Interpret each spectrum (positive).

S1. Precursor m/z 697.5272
86.0967, 8 (C5H12N+)
146.9808, 25
184.0736, 17
492.4746, 4
514.4600, 95
515.4619, 30
516.4651, 9
638.4508, 100 (C34H66NNaO6P+)
639.4568, 36
640.4553, 9
697.5260, 49 (C37H75N2NaO6P+ precursor)
Interpretation: Likely formula C37H75N2O6P ([M+Na]+, ion C37H75N2NaO6P+). Likely class: Sphingolipids. (p = 0.98). It comes off at 9.8 min.

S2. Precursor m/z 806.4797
146.9815, 8 (C2H5NaO4P+)
164.0083, 9 (C2H8NNaO4P+)
184.0730, 100
185.0759, 6
623.4525, 4
643.4785, 8
647.5049, 5 (C43H67O4+)
662.6140, 5
663.4961, 12
664.4977, 7
665.4594, 22
666.4587, 9
667.5255, 5
670.5167, 6 (C43H69NNaO3+)
747.4368, 8
748.4450, 5
749.5118, 4
760.4553, 4
763.4327, 7 (C43H65NaO8P+)
764.4330, 4
804.5432, 5
806.4886, 13
Interpretation: Composition C45H70NNaO8P+; not identified further. Likely class: Glycerophospholipids. (p = 0.92). It comes off at 9.6 min.

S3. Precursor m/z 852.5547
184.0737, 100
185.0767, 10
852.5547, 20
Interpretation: PC 42:11, C50H78NO8P, [M+H]+; phosphatidylcholine by its class-specific fragments. It comes off at 9.9 min.

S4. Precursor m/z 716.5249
95.0863, 5 (C7H11+)
109.1034, 5
184.0737, 22
239.2358, 6 (C16H31O+)
263.2383, 5 (C18H31O+)
282.2766, 5
313.2775, 6
337.2769, 6
573.4962, 8
575.4381, 9
575.5037, 100 (C37H67O4+)
576.5076, 37
577.5098, 18
599.5006, 5
713.5329, 6
Interpretation: Composition C39H75NO8P+; not identified further. Likely class: Glycerophospholipids. (p = 1.00). It comes off at 9.5 min.

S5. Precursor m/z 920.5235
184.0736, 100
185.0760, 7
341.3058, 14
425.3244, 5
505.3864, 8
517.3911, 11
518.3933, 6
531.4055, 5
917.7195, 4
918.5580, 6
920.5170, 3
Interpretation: No annotation. It comes off at 8.8 min.

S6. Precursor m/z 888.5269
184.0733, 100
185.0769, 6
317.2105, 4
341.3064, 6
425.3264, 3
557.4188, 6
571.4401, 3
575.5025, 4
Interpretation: Unknown. It comes off at 9.2 min.

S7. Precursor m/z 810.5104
119.0861, 4
131.0856, 5 (C10H11+)
145.1008, 4 (C11H13+)
159.1170, 3
184.0736, 55
185.0768, 4
201.1645, 4 (C15H21+)
354.2804, 4
385.2744, 20 (C25H37O3+)
386.2784, 6
669.4887, 100 (C45H65O4+)
670.4921, 53
671.4957, 13
Interpretation: Composition C47H73NO8P+; not identified further. Likely class: Glycerophospholipids. (p = 0.97). It comes off at 9.7 min.

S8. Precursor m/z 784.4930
107.0855, 3
117.0695, 4
119.0850, 6 (C9H11+)
121.1011, 3
131.0849, 7 (C10H11+)
133.1014, 4 (C10H13+)
145.1015, 5 (C11H13+)
147.1179, 3
159.1166, 4 (C12H15+)
184.0735, 77
185.0764, 4
201.1637, 6 (C15H21+)
328.2637, 9 (C22H34NO+)
359.2586, 31 (C23H35O3+)
360.2627, 9
643.4726, 100 (C43H63O4+)
644.4755, 48
645.4799, 11
Interpretation: Composition C45H71NO8P+; not identified further. Likely class: Glycerophospholipids. (p = 0.95). It comes off at 9.5 min.

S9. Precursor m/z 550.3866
86.0982, 4
104.1065, 16 (C5H14NO+)
124.9989, 6 (C2H6O4P+)
184.0732, 100
185.0788, 6
532.3738, 5 (C28H55NO6P+)
550.3880, 25 (C28H57NO7P+ precursor)
Interpretation: Lipid: LPC 20:1 (C28H56NO7P, [M+H]+). Double-bond position and branching are not determined. It comes off at 7.8 min.

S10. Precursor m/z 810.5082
120.9676, 4
164.0081, 9
184.0735, 100
185.0781, 5
385.2741, 7 (C25H37O3+)
645.4849, 4
667.4728, 13
668.4717, 8
669.4877, 30 (C45H65O4+)
670.4910, 15
671.4974, 5
765.4478, 6 (C45H66O8P+)
766.4478, 4 (C44H65NO8P+)
808.4890, 12
Interpretation: Precursor ion composition C47H73NO8P+; no structure assigned. It comes off at 9.9 min.

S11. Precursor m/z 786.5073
121.1012, 3
184.0732, 38
335.2581, 4
354.2791, 4 (C24H36NO+)
385.2746, 3
645.4878, 100 (C43H65O4+)
646.4916, 51
647.4947, 12
Interpretation: Composition C45H73NO8P+; not identified further. Likely class: Glycerophospholipids. (p = 0.97). It comes off at 9.8 min.

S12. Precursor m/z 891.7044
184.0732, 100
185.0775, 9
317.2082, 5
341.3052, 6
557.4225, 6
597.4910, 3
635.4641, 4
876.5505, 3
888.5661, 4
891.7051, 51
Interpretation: No confident match or formula. It comes off at 9.2 min.

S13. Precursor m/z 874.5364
86.0965, 5 (C5H12N+)
146.9818, 40 (C2H5NaO4P+)
184.0731, 6
385.2737, 3
487.2216, 5 (C25H37NaO6P+)
669.4887, 11
670.4934, 5
691.4703, 100
692.4741, 53
693.4775, 13
815.4619, 61 (C47H69NaO8P+)
816.4655, 34 (C47H70NaO8P+•)
817.4681, 9
874.5359, 96 (C50H78NNaO8P+ precursor)
Interpretation: Lipid PC 42:11 (C50H78NO8P, [M+Na]+); chains and positions are not fixed. (p = 0.97). It comes off at 9.9 min.

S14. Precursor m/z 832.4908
120.9667, 13
164.0085, 35 (C2H8NNaO4P+)
184.0736, 100
185.0764, 12
186.0766, 4
385.2726, 5
461.2074, 3
487.2259, 4
649.4609, 4
669.4891, 12
670.4894, 8
687.6293, 4
688.6333, 6
691.4695, 64 (C45H64NaO4+)
692.4750, 31
693.4752, 8
709.4813, 4
773.4542, 7
789.4471, 26 (C45H67NaO8P+)
790.4494, 16
791.4517, 3
832.4910, 52 (C47H72NNaO8P+ precursor)
Interpretation: Composition C47H72NNaO8P+; not identified further. Likely class: Glycerophospholipids. (p = 0.94). It comes off at 9.8 min.

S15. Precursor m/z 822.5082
146.9821, 22 (C2H5NaO4P+)
184.0733, 100
185.0755, 5
339.2911, 4 (C21H39O3+)
617.4570, 5
639.4379, 42
640.4433, 19
641.4432, 5
647.5040, 14
648.5043, 8
663.4943, 3
763.4318, 24 (C43H65NaO8P+)
764.4361, 14 (C43H66NaO8P+•)
805.5582, 3
822.5044, 34 (C46H74NNaO8P+ precursor)
Interpretation: Composition C46H74NNaO8P+; not identified further. Likely class: Glycerophospholipids. (p = 0.98). It comes off at 9.5 min.

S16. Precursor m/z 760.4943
105.0712, 4
119.0863, 4
121.1018, 3
133.1017, 4 (C10H13+)
184.0737, 100
185.0764, 5
333.2424, 4 (C21H33O3+)
341.3056, 4 (C21H41O3+)
354.2768, 3
619.4731, 98 (C41H63O4+)
620.4767, 37
621.4787, 9
Interpretation: Composition C43H71NO8P+; not identified further. Likely class: Glycerophospholipids. (p = 0.99). It comes off at 9.7 min.

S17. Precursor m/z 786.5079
184.0737, 100
185.0759, 7
361.2727, 11 (C23H37O3+)
645.4885, 70 (C43H65O4+)
646.4907, 35
647.4923, 7
Interpretation: Composition C45H73NO8P+; not identified further. Likely class: Glycerophospholipids. (p = 0.97). It comes off at 9.8 min.

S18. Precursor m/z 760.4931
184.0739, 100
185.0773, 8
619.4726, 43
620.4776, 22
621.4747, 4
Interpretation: Composition C41H72NNaO8P+; not identified further. (p = 0.91). It comes off at 9.7 min.

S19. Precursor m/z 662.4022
107.0862, 3
117.0690, 4 (C9H9+)
121.0663, 3
135.0807, 17 (C9H11O+)
163.0759, 14 (C10H11O2+)
181.0869, 5 (C10H13O3+)
184.0727, 63
185.0762, 6
237.1113, 7 (C13H17O4+)
255.1231, 9 (C13H19O5+)
267.2705, 8
310.3142, 3
341.3043, 31 (C21H41O3+)
342.3090, 7
421.2645, 3
503.3764, 26
504.3767, 11
521.3855, 100 (C31H53O6+)
522.3881, 39
523.3870, 10
622.0294, 15
644.3837, 3
Interpretation: Composition C33H61NO10P+; not identified further. Likely class: Glycerophospholipids. (p = 0.99). It comes off at 8.0 min.

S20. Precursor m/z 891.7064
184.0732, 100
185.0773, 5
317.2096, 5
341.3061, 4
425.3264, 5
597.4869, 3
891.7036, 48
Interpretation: Unknown. It comes off at 9.3 min.

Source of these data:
Source given for the study: food metagenome
Acquired on: maXis
Material: food and beverage
Method: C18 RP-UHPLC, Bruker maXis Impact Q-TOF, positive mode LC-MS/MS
Extract: ethanol
Study: Global Foodomics dataset 3500
Keywords: food
